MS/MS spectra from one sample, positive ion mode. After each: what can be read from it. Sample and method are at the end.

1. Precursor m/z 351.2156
55.0186 [13.5] C3H3O+
55.0550 [25.2] C4H7+
57.0343 [8.7]
67.0549 [31.2] C5H7+
69.0705 [12.8] C5H9+
71.0498 [9.4] C4H7O+
71.0861 [16.9]
79.0548 [30.0] C6H7+
81.0341 [10.5]
81.0704 [32.1] C6H9+
83.0496 [15.3] C5H7O+
83.0861 [10.7]
91.0547 [27.6] C7H7+
93.0703 [26.2] C7H9+
95.0497 [15.3] C6H7O+
95.0860 [19.1] C7H11+
97.0652 [9.6] C6H9O+
99.0809 [10.1]
101.0601 [15.4]
105.0703 [20.6] C8H9+
107.0494 [17.8] C7H7O+
107.0859 [15.5] C8H11+
109.0651 [14.7] C7H9O+
109.1014 [12.1]
111.0444 [19.1]
117.0701 [13.9] C9H9+
119.0857 [14.9] C9H11+
121.0286 [9.4]
121.0650 [14.5] C8H9O+
129.0699 [9.3] C10H9+
131.0858 [12.2] C10H11+
135.0802 [9.2] C9H11O+
143.0856 [8.5] C11H11+
274.0920 [15.5]
333.2060 [9.5]
351.2142 [100.0] C20H31O5+ precursor
Tentative: 4-acetyloxy-8-(3-oxo-2-pent-2-enylcyclopenten-1-yl)octanoic acid (C20H30O5, [M+H]+), CCC=CCC1=C(CCCCC(CCC(=O)O)OC(C)=O)CCC1=O, or a close isomer. Ambiguous: C=C1CCC2C(C)(CO)C(O)CCC2(C)C1CC(O)C1=CCOC1=O fits too. Belongs to Fatty Acyls. It comes off at 152 s.

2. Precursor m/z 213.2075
58.0658 [11.9] C3H8N+ loss of C8H17N3
70.0658 [4.2] C4H8N+ loss of C7H17N3
72.0814 [9.8] C4H10N+ loss of C7H15N3
84.0813 [33.1] C5H10N+ loss of C6H15N3
85.0765 [54.2] C4H9N2+ loss of C7H16N2
86.0796 [2.4]
112.1123 [100.0] C7H14N+ loss of C4H11N3
113.1157 [6.6]
129.1387 [71.4] C7H17N2+ loss of C4H8N2
130.1425 [4.2]
213.2073 [39.0] C11H25N4+ precursor
The ion is C11H25N4+. Estimated probability 0.99. It comes off at 16 s.

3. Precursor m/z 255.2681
55.0550 [66.9] C4H7+
57.0342 [5.6] C3H5O+ loss of C14H30
57.0706 [100.0] C4H9+ loss of C13H26O
67.0548 [38.8] C5H7+ loss of C12H28O
69.0705 [86.6] C5H9+ loss of C12H26O
71.0498 [7.4] C4H7O+ loss of C13H28
71.0861 [56.5] C5H11+ loss of C12H24O
79.0548 [17.5]
81.0703 [65.1] C6H9+ loss of C11H26O
83.0860 [75.0] C6H11+ loss of C11H24O
85.0651 [4.9] C5H9O+ loss of C12H26
85.1016 [20.9] C6H13+ loss of C11H22O
88.0761 [15.1]
89.0601 [5.5]
93.0701 [23.4]
95.0859 [62.0] C7H11+ loss of C10H24O
96.0891 [4.9]
97.0653 [13.3]
97.1016 [60.2] C7H13+ loss of C10H22O
102.0920 [7.1]
103.0759 [6.2]
107.0858 [14.4]
109.1014 [34.9] C8H13+ loss of C9H22O
111.0807 [5.6]
111.1169 [16.8] C8H15+ loss of C9H20O
121.1014 [19.2]
123.1170 [14.3] C9H15+ loss of C8H20O
125.0961 [5.2]
133.1012 [5.4]
135.1170 [14.7]
139.1116 [5.4]
149.1325 [15.0]
163.1481 [7.2]
173.1326 [5.3]
219.2105 [15.2]
237.2204 [13.1]
The ion is C17H35O+. Estimated probability 0.95. It comes off at 12 s.

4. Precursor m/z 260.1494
56.9655 [19.7]
60.0815 [16.0] C3H10N+
69.0341 [14.1] C4H5O+ loss of C8H17NO4
69.0705 [13.7] C5H9+ loss of C7H13NO5
70.0657 [11.5] C4H8N+ loss of C8H14O5
81.0341 [19.7] C5H5O+ loss of C7H17NO4
84.0449 [28.3] C4H6NO+ loss of C8H16O4
84.0814 [31.0] C5H10N+ loss of C7H12O5
85.0289 [96.3] C4H5O2+ loss of C8H17NO3
86.0969 [48.9] C5H12N+ loss of C7H10O5
88.0399 [21.0] C3H6NO2+ loss of C9H16O3
98.9846 [100.0]
104.1074 [68.3] C5H14NO+ loss of C7H8O4
109.0288 [35.0] C6H5O2+ loss of C6H17NO3
124.9999 [20.0]
127.0392 [22.5] C6H7O3+ loss of C6H15NO2
128.0707 [34.0] C6H10NO2+ loss of C6H12O3
132.1019 [15.5] C6H14NO2+ loss of C6H8O3
136.9215 [13.2]
140.0706 [44.0] C7H10NO2+ loss of C5H12O3
145.0499 [11.5] C6H9O4+ loss of C6H13NO
154.9317 [21.0]
156.9746 [22.1]
172.9418 [17.8]
174.9850 [17.3]
181.9798 [16.4]
195.9586 [17.6]
196.1330 [32.5] C11H18NO2+ loss of CH2O2 + H2O
197.1286 [11.5]
214.1438 [74.6] C11H20NO3+ loss of CH2O2
236.9408 [23.6]
237.9853 [18.7]
238.9345 [13.7]
243.1332 [12.4]
258.1096 [11.9]
260.1488 [82.7] C12H22NO5+ precursor
Lipid: CAR 5:1;O (C12H21NO5, [M+H]+). It comes off at 44 s.

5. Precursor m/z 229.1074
55.0186 [18.7] C3H3O+ loss of C8H14O4
55.0550 [19.0] C4H7+ loss of C7H10O5
67.0549 [37.6] C5H7+ loss of C6H10O5
69.0705 [21.9] C5H9+ loss of C6H8O5
79.0548 [33.2] C6H7+ loss of C5H10O5
81.0340 [18.4] C5H5O+ loss of C6H12O4
81.0704 [67.0] C6H9+ loss of C5H8O5
83.0496 [10.9] C5H7O+ loss of C6H10O4
83.0861 [10.9] C6H11+ loss of C5H6O5
85.0289 [25.1] C4H5O2+ loss of C7H12O3
91.0547 [59.7] C7H7+ loss of C4H10O5
93.0704 [26.5] C7H9+ loss of C4H8O5
95.0496 [15.4] C6H7O+ loss of C5H10O4
95.0860 [26.2] C7H11+ loss of C4H6O5
105.0702 [100.0] C8H9+ loss of C3H8O5
107.0495 [16.6] C7H7O+ loss of C4H10O4
107.0857 [17.2] C8H11+ loss of C3H6O5
109.0651 [66.4] C7H9O+ loss of C4H8O4
109.1014 [17.3] C8H13+ loss of C3H4O5
117.0700 [21.8] C9H9+ loss of C2H8O5
119.0494 [16.1] C8H7O+ loss of C3H10O4
119.0857 [11.5] C9H11+ loss of C2H6O5
123.0807 [28.0] C8H11O+ loss of C3H6O4
127.0320 [13.7]
129.0700 [11.2] C10H9+ loss of CH8O5
133.0649 [57.4] C9H9O+ loss of C2H8O4
135.0805 [26.5] C9H11O+ loss of C2H6O4
137.0597 [81.2] C8H9O2+ loss of C3H8O3
151.0753 [67.3] C9H11O2+ loss of C2H6O3
161.0596 [16.4] C10H9O2+ loss of CH8O3
165.0911 [28.2] C10H13O2+ loss of CH2O2 + H2O
179.0704 [33.1] C10H11O3+ loss of CH6O2
197.0802 [18.6]
210.1852 [45.7]
211.1889 [13.8]
215.0911 [24.4] C10H15O5+ loss of CH2
Likely formula C11H16O5 ([M+H]+, ion C11H17O5+). Estimated probability 0.92. It comes off at 143 s.

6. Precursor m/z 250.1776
55.0186 [3.8] C3H3O+ loss of C10H22NNaO
55.0550 [7.0] C4H7+ loss of C9H18NNaO2
56.9656 [6.9]
57.0342 [4.6] C3H5O+ loss of C10H20NNaO
57.0707 [5.8] C4H9+ loss of C9H16NNaO2
59.0499 [36.8] C3H7O+ loss of C10H18NNaO
67.0549 [15.8] C5H7+ loss of C8H18NNaO2
69.0706 [7.2] C5H9+ loss of C8H16NNaO2
71.0498 [4.4] C4H7O+ loss of C9H18NNaO
79.0549 [16.0] C6H7+ loss of C7H18NNaO2
81.0342 [7.4] C5H5O+ loss of C8H20NNaO
81.0705 [18.8] C6H9+ loss of C7H16NNaO2
83.0496 [4.6] C5H7O+ loss of C8H18NNaO
91.0547 [17.1] C7H7+ loss of C6H18NNaO2
93.0703 [11.7] C7H9+ loss of C6H16NNaO2
95.0496 [6.6] C6H7O+ loss of C7H18NNaO
95.0859 [12.5] C7H11+ loss of C6H14NNaO2
97.0652 [3.7] C6H9O+ loss of C7H16NNaO
105.0703 [12.0] C8H9+ loss of C5H16NNaO2
107.0493 [5.7] C7H7O+ loss of C6H18NNaO
107.0859 [7.1] C8H11+ loss of C5H14NNaO2
109.0650 [5.9] C7H9O+ loss of C6H16NNaO
109.1016 [4.6] C8H13+ loss of C5H12NNaO2
117.0701 [6.4] C9H9+ loss of C4H16NNaO2
119.0856 [8.2] C9H11+ loss of C4H14NNaO2
121.0645 [4.0] C8H9O+ loss of C5H16NNaO
121.1014 [5.6] C9H13+ loss of C4H12NNaO2
129.0697 [5.0]
131.0856 [7.1] C10H11+ loss of C3H14NNaO2
133.0650 [4.0]
133.1014 [5.4] C10H13+ loss of C3H12NNaO2
137.0461 [6.4]
145.1013 [5.3] C11H13+ loss of C2H12NNaO2
147.0809 [3.8]
233.1539 [4.1]
250.1776 [100.0] C13H25NNaO2+ precursor
The ion is C13H25NNaO2+. Another ion of the same compound would help confirm this. Estimated probability 0.97. It comes off at 158 s.

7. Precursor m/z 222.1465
55.0186 [15.0] C3H3O+ loss of C8H18NNaO
55.0550 [15.3] C4H7+ loss of C7H14NNaO2
56.9656 [29.8]
57.0342 [14.4] C3H5O+ loss of C8H16NNaO
58.0659 [18.8] C3H8N+ loss of C8H13NaO2
67.0549 [36.5] C5H7+ loss of C6H14NNaO2
69.0705 [24.1] C5H9+ loss of C6H12NNaO2
79.0548 [35.1] C6H7+ loss of C5H14NNaO2
81.0340 [22.7] C5H5O+ loss of C6H16NNaO
81.0704 [39.3] C6H9+ loss of C5H12NNaO2
91.0547 [57.7] C7H7+ loss of C4H14NNaO2
93.0703 [42.1] C7H9+ loss of C4H12NNaO2
95.0496 [33.1] C6H7O+ loss of C5H14NNaO
95.0860 [22.6] C7H11+ loss of C4H10NNaO2
105.0702 [39.5] C8H9+ loss of C3H12NNaO2
107.0494 [29.9] C7H7O+ loss of C4H14NNaO
107.0858 [23.0] C8H11+ loss of C3H10NNaO2
109.0652 [22.4] C7H9O+ loss of C4H12NNaO
117.0701 [24.9] C9H9+ loss of C2H12NNaO2
119.0494 [20.9]
119.0857 [28.6] C9H11+ loss of C2H10NNaO2
129.0703 [15.5]
131.0856 [22.9] C10H11+ loss of CH10NNaO2
133.1009 [14.7] C10H13+ loss of CH8NNaO2
135.0810 [16.0] C9H11O+ loss of C2H10NNaO
145.1011 [16.5] C11H13+ loss of H8NNaO2
147.0804 [19.3]
155.9746 [27.9]
161.0963 [16.6]
176.9806 [19.0]
177.9563 [15.6]
177.9902 [14.5]
200.9726 [32.6]
203.1067 [15.3]
205.1220 [14.4]
222.1463 [100.0] C11H21NNaO2+ precursor
The ion is C11H21NNaO2+. Another ion of the same compound would help confirm this. Estimated probability 0.94. It comes off at 149 s.

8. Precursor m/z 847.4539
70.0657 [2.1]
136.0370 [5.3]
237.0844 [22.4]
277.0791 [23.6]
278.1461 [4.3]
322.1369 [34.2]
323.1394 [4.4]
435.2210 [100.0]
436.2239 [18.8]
No annotation. It comes off at 123 s.

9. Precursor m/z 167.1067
53.0393 [10.3] C4H5+ loss of C6H10O2
55.0186 [24.8] C3H3O+ loss of C7H12O
55.0550 [34.0] C4H7+ loss of C6H8O2
57.0342 [29.5] C3H5O+ loss of C7H10O
57.0706 [22.8] C4H9+ loss of C6H6O2
67.0549 [75.4] C5H7+ loss of C5H8O2
69.0706 [40.5] C5H9+ loss of C5H6O2
71.0498 [24.0] C4H7O+ loss of C6H8O
72.0450 [29.7]
79.0548 [100.0] C6H7+ loss of C4H8O2
81.0341 [29.3] C5H5O+ loss of C5H10O
81.0704 [78.2] C6H9+ loss of C4H6O2
83.0496 [39.0] C5H7O+ loss of C5H8O
83.0860 [28.9] C6H11+ loss of C4H4O2
85.0652 [10.3] C5H9O+ loss of C5H6O
91.0545 [34.2] C7H7+ loss of C3H8O2
93.0702 [67.2] C7H9+ loss of C3H6O2
95.0497 [31.1] C6H7O+ loss of C4H8O
95.0859 [71.7] C7H11+ loss of C3H4O2
97.0653 [32.6] C6H9O+ loss of C4H6O
105.0701 [24.9] C8H9+ loss of C2H6O2
107.0492 [18.5] C7H7O+ loss of C3H8O
107.0858 [53.6] C8H11+ loss of C2H4O2
109.0648 [27.6] C7H9O+ loss of C3H6O
109.1015 [41.0] C8H13+ loss of C2H2O2
111.0443 [18.3] C6H7O2+ loss of C4H8
111.0806 [9.9] C7H11O+ loss of C3H4O
121.0648 [21.3] C8H9O+ loss of C2H6O
121.1012 [29.3] C9H13+ loss of CH2O2
123.0441 [10.4] C7H7O2+ loss of C3H8
123.0806 [29.2] C8H11O+ loss of C2H4O
123.1167 [17.2] C9H15+ loss of CO2
149.0232 [63.3]
149.0960 [19.2] C10H13O+ loss of H2O
149.1323 [23.7]
167.1059 [49.1] C10H15O2+ precursor
The ion is C10H15O2+. Estimated probability 1.00. It comes off at 5 s.

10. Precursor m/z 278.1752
55.0186 [7.8] C3H3O+
55.0550 [13.7] C4H7+
59.0499 [10.5] C3H7O+
67.0548 [17.7] C5H7+
69.0705 [15.4] C5H9+
79.0548 [24.0] C6H7+ loss of C10H17NO3
81.0340 [13.8] C5H5O+ loss of C11H19NO2
81.0704 [25.5] C6H9+ loss of C10H15NO3
87.0446 [10.9] C4H7O2+ loss of C12H17NO
91.0547 [28.8] C7H7+ loss of C9H17NO3
93.0704 [17.9] C7H9+ loss of C9H15NO3
95.0494 [13.4] C6H7O+ loss of C10H17NO2
95.0860 [13.4] C7H11+ loss of C9H13NO3
97.0652 [8.1] C6H9O+ loss of C10H15NO2
103.0544 [8.5] C8H7+ loss of C8H17NO3
105.0702 [22.8] C8H9+ loss of C8H15NO3
107.0494 [15.4] C7H7O+ loss of C9H17NO2
107.0859 [7.7] C8H11+ loss of C8H13NO3
109.0649 [12.5] C7H9O+ loss of C9H15NO2
117.0702 [18.1] C9H9+ loss of C7H15NO3
119.0733 [14.5] C8H9N+•
119.0858 [9.3] C9H11+ loss of C7H13NO3
120.0812 [24.1] C8H10N+ loss of C8H14O3
129.0700 [12.9] C10H9+ loss of C6H15NO3
130.0653 [10.5] C9H8N+ loss of C7H16O3
131.0857 [12.7] C10H11+ loss of C6H13NO3
133.0651 [7.0] C9H9O+ loss of C7H15NO2
137.0458 [30.4]
143.0853 [9.4] C11H11+ loss of C5H13NO3
149.0233 [22.4] C8H5O3+ loss of C8H19N
189.0119 [12.4]
214.1595 [10.7] C15H20N+ loss of CH2O2 + H2O
217.1205 [9.1]
232.1694 [100.0] C15H22NO+ loss of CH2O2
233.1727 [14.5]
278.1745 [39.2] C16H24NO3+ precursor
Likely formula C16H23NO3 ([M+H]+, ion C16H24NO3+). Estimated probability 0.91. It comes off at 146 s.

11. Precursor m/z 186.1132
55.0550 [2.9]
55.9351 [2.7]
57.0342 [3.6]
67.0548 [2.6]
68.0501 [4.3] C4H6N+ loss of C5H10O3
69.0705 [10.7] C5H9+ loss of C4H7NO3
70.0294 [11.2] C3H4NO+ loss of C6H12O2
71.0862 [3.3]
72.0450 [13.5] C3H6NO+ loss of C6H10O2
73.0653 [5.9] C4H9O+ loss of C5H7NO2
79.0548 [5.8] C6H7+ loss of C3H9NO3
80.0500 [5.6] C5H6N+ loss of C4H10O3
81.0704 [3.8]
83.0861 [2.9]
84.0449 [10.5] C4H6NO+ loss of C5H10O2
84.0813 [21.2] C5H10N+ loss of C4H6O3
84.9602 [8.2]
86.0969 [8.3] C5H12N+ loss of C4H4O3
88.0219 [2.2]
93.0701 [2.2]
95.0860 [3.8]
98.0605 [2.4]
107.0493 [2.9]
112.1123 [5.7] C7H14N+ loss of C2H2O3
114.9565 [2.2]
122.0966 [12.7] C8H12N+ loss of CH2O2 + H2O
125.0599 [2.2]
140.1070 [100.0] C8H14NO+ loss of CH2O2
141.1105 [8.3]
146.0601 [2.4]
163.9401 [2.6]
186.1125 [60.3] C9H16NO3+ precursor
The ion is C9H16NO3+. Likely class: Carboxylic acids and derivatives. Estimated probability 1.00. It comes off at 134 s.

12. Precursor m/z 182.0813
56.9430 [11.4]
60.0815 [3.5]
70.0659 [4.0]
72.9377 [18.4]
74.9534 [2.5]
79.0548 [2.5]
80.9455 [4.2]
81.0703 [3.7]
86.0969 [18.6]
90.9480 [3.8]
91.0546 [24.6] C7H7+ benzyl/tropylium
93.0704 [2.5]
95.0495 [11.2] C6H7O+ from *c1ccc(O)cc1
97.9692 [8.4]
98.9844 [3.5]
111.9687 [3.2]
113.9639 [47.9]
116.9664 [2.5]
119.0493 [29.2] C8H7O+ loss of CH5NO2
120.0527 [2.6]
121.0651 [2.5]
123.0442 [48.7] C7H7O2+ loss of C2H5NO
124.0480 [3.4]
125.0000 [15.2]
130.9818 [4.1]
131.9742 [3.7]
136.0758 [100.0] C8H10NO+ tyrosine immonium
137.0791 [7.9]
141.9586 [18.2]
147.0440 [15.8] C9H7O2+ loss of H2O + NH3
159.0130 [19.0]
159.9687 [4.8]
165.0546 [43.0] C9H9O3+ loss of NH3
166.0582 [5.5]
180.0323 [5.7]
182.0809 [7.5] C9H12NO3+ precursor
Tyrosine, NC(Cc1ccc(O)cc1)C(=O)O; C9H11NO3, [M+H]+. No standard was run. Likely class: Carboxylic acids and derivatives. Estimated probability 0.91. It comes off at 27 s.
Possible structures for C9H11NO3 [M+H]+ (probability): 0.91 Tyrosine, NC(Cc1ccc(O)cc1)C(=O)O; 0.09 not listed

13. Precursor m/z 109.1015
53.0393 [14.1] C4H5+ loss of C4H8
55.0186 [7.7]
55.0550 [22.3] C4H7+ loss of C4H6
65.0392 [6.3] C5H5+ loss of C3H8
67.0548 [100.0] C5H7+ loss of C3H6
68.0581 [6.4]
69.0705 [18.9] C5H9+ loss of C3H4
79.0548 [83.8] C6H7+ loss of C2H6
80.0505 [7.1]
80.0580 [29.7]
81.0340 [21.4]
81.0704 [35.2] C6H9+ loss of C2H4
82.0656 [4.7]
83.0496 [11.7]
83.0607 [3.6]
91.0546 [13.6]
93.0339 [4.1]
93.0703 [8.6] C7H9+ loss of CH4
95.0494 [3.9]
107.0492 [6.5]
107.0858 [5.0]
109.1014 [52.1] C8H13+ precursor
The ion is C8H13+. Estimated probability 0.93. It comes off at 7 s.

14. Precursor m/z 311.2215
55.0187 [32.1]
55.0550 [43.7] C4H7+
67.0549 [54.7] C5H7+
69.0705 [21.4] C5H9+
71.0499 [13.2] C4H7O+
71.0862 [38.7] C5H11+
79.0548 [32.3] C6H7+
81.0341 [13.7] C5H5O+
81.0705 [46.0] C6H9+
83.0497 [17.2] C5H7O+
83.0860 [25.3] C6H11+
91.0547 [28.9] C7H7+
93.0703 [36.7] C7H9+
95.0496 [20.4] C6H7O+
95.0860 [44.2] C7H11+
97.1016 [13.9] C7H13+
99.0808 [21.4] C6H11O+
105.0704 [16.2] C8H9+
107.0858 [18.1] C8H11+
109.1015 [30.5] C8H13+
111.0808 [38.3] C7H11O+
119.0857 [17.9] C9H11+ loss of C9H20O4
121.0287 [11.1]
121.1013 [15.8] C9H13+ loss of C9H18O4
125.0963 [12.9] C8H13O+ loss of C10H18O3
137.0963 [14.0] C9H13O+ loss of C9H18O3
139.1118 [23.9] C9H15O+ loss of C9H16O3
151.1118 [20.3] C10H15O+ loss of C8H16O3
155.1066 [16.9]
163.1119 [13.0] C11H15O+ loss of C7H16O3
184.0733 [11.0]
274.0922 [13.1]
275.2001 [23.2] C18H27O2+ loss of 2 H2O
293.2108 [100.0] C18H29O3+ loss of H2O
294.2141 [20.6]
311.2230 [27.4] C18H31O4+ precursor
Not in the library, but it fragments like FA 18:3;O offset by +15.9949 = +O. That gives C18H30O4 ([M+H]+). The scaffold is a hypothesis. It comes off at 156 s.

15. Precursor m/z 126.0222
81.0533 [3.7]
84.0448 [1.8]
84.9601 [11.2]
108.0117 [51.8] C2H6NO2S+ loss of H2O
108.9956 [2.3] C2H5O3S+ loss of NH3
109.0400 [1.8]
110.0238 [4.7]
124.0589 [21.4]
126.0220 [100.0] C2H8NO3S+ precursor
Taurine, NCCS(=O)(=O)O; C2H7NO3S, [M+H]+. No standard was run. Likely class: Organic sulfonic acids and derivatives. Estimated probability 0.94. It comes off at 24 s.
Possible structures for C2H7NO3S [M+H]+ (probability): 0.94 Taurine, NCCS(=O)(=O)O; 0.06 not listed

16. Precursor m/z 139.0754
53.0393 [9.6] C4H5+ loss of C4H6O2
55.0186 [25.4] C3H3O+ loss of C5H8O
55.0550 [44.2] C4H7+ loss of C4H4O2
57.0343 [11.0] C3H5O+ loss of C5H6O
57.0706 [5.2] C4H9+ loss of C4H2O2
65.0392 [9.6] C5H5+ loss of C3H6O2
67.0547 [69.9] C5H7+ loss of C3H4O2
68.0501 [8.8]
69.0341 [17.4] C4H5O+ loss of C4H6O
69.0705 [53.6] C5H9+ loss of C3H2O2
70.0658 [9.2]
71.0497 [24.7] C4H7O+ loss of C4H4O
79.0547 [49.7] C6H7+ loss of C2H4O2
81.0341 [33.2] C5H5O+ loss of C3H6O
81.0703 [82.0] C6H9+ loss of C2H2O2
83.0496 [56.1] C5H7O+ loss of C3H4O
83.0858 [5.3] C6H11+ loss of C2O2
91.0547 [24.9] C7H7+ loss of CH4O2
93.0702 [57.1] C7H9+ loss of CH2O2
95.0494 [38.9] C6H7O+ loss of C2H4O
95.0612 [6.7]
95.0859 [100.0] C7H11+ loss of CO2
96.0446 [11.0]
97.0289 [7.6] C5H5O2+ loss of C3H6
97.0651 [67.6] C6H9O+ loss of C2H2O
98.0609 [8.1]
109.0652 [5.2] C7H9O+ loss of CH2O
110.0604 [6.2]
111.0441 [22.3] C6H7O2+ loss of C2H4
111.0808 [18.0] C7H11O+ loss of CO
121.0284 [20.3]
121.0648 [17.5] C8H9O+ loss of H2O
121.1012 [11.2]
122.0600 [7.0]
137.0965 [6.0]
139.0753 [47.9] C8H11O2+ precursor
Likely formula C8H10O2 ([M+H]+, ion C8H11O2+). Estimated probability 0.97. It comes off at 9 s.

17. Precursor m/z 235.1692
55.0550 [14.4] C4H7+ loss of C11H16O2
57.0706 [44.0] C4H9+ loss of C11H14O2
67.0549 [23.7] C5H7+ loss of C10H16O2
69.0705 [15.1] C5H9+ loss of C10H14O2
71.0862 [3.9] C5H11+ loss of C10H12O2
73.0475 [6.0]
79.0548 [6.6] C6H7+ loss of C9H16O2
81.0341 [3.5] C5H5O+ loss of C10H18O
81.0705 [30.7] C6H9+ loss of C9H14O2
83.0860 [4.2] C6H11+ loss of C9H12O2
88.0222 [4.5]
91.0544 [11.3] C7H7+ loss of C8H16O2
93.0702 [22.7] C7H9+ loss of C8H14O2
95.0491 [4.5] C6H7O+ loss of C9H16O
95.0858 [30.9] C7H11+ loss of C8H12O2
97.1013 [4.1] C7H13+ loss of C8H10O2
105.0702 [12.7] C8H9+ loss of C7H14O2
107.0857 [6.9] C8H11+ loss of C7H12O2
109.0652 [4.5] C7H9O+ loss of C8H14O
109.1011 [14.0] C8H13+ loss of C7H10O2
119.0857 [7.2] C9H11+ loss of C6H12O2
121.1015 [15.0] C9H13+ loss of C6H10O2
135.0797 [5.1]
135.1167 [5.8] C10H15+ loss of C5H8O2
137.0962 [3.6] C9H13O+ loss of C6H10O
147.1172 [3.9] C11H15+ loss of C4H8O2
149.1324 [5.7] C11H17+ loss of C4H6O2
179.1064 [27.3] C11H15O2+ loss of C4H8
217.1589 [3.7] C15H21O+ loss of H2O
217.1952 [3.8]
219.1371 [3.7]
219.2116 [3.6]
235.1690 [100.0] C15H23O2+ precursor
Likely formula C15H22O2 ([M+H]+, ion C15H23O2+). Estimated probability 0.85. It comes off at 6 s.

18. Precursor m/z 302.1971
55.0550 [10.7] C4H7+
57.0343 [11.4] C3H5O+
60.0816 [12.8] C3H10N+
67.0550 [16.4] C5H7+
69.0341 [13.9] C4H5O+
69.0706 [14.8] C5H9+
70.0658 [28.2] C4H8N+
71.0499 [9.4] C4H7O+
72.0815 [15.0] C4H10N+
79.0549 [22.0] C6H7+
81.0341 [16.3] C5H5O+
81.0705 [69.2] C6H9+
83.0496 [10.9] C5H7O+
84.0450 [15.3] C4H6NO+
84.0812 [26.4] C5H10N+
85.0289 [64.5] C4H5O2+
86.0969 [72.2] C5H12N+
91.0547 [20.8] C7H7+
93.0705 [12.0] C7H9+
95.0497 [12.9] C6H7O+
95.0859 [12.1] C7H11+
97.0654 [9.6] C6H9O+
99.0809 [41.5] C6H11O+
104.1076 [15.7] C5H14NO+ loss of C10H14O4
105.0702 [15.2] C8H9+ loss of C7H19NO5
107.0495 [13.2] C7H7O+ loss of C8H21NO4
109.0648 [8.8] C7H9O+ loss of C8H19NO4
113.0600 [100.0] C6H9O2+ loss of C9H19NO3
117.0702 [8.4] C9H9+ loss of C6H19NO5
129.1025 [8.9]
137.0460 [10.6]
184.0737 [12.6] C9H12O4+•
215.1271 [9.5]
256.1905 [11.9] C14H26NO3+ loss of CH2O2
268.1648 [20.9]
302.1963 [71.2] C15H28NO5+ precursor
Fragments are those of a acylcarnitine. Mass fits CAR 8:1;O, C15H27NO5, as [M+H]+. Only the carbons, unsaturation and extra oxygens of the chain are known. It comes off at 133 s.

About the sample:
Source: Mus musculus
Acquired on: Q Exactive
Study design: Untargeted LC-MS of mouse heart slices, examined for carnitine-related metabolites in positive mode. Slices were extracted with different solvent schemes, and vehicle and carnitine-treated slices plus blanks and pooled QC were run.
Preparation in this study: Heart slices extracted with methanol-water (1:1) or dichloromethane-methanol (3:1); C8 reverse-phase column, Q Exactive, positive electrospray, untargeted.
Run details: latitude and longitude as deposited: 35.19 N, 97.44 W; extract: methanol-water (1:1); method: C8 column, positive mode, Q Exactive; material: heart slices
Study: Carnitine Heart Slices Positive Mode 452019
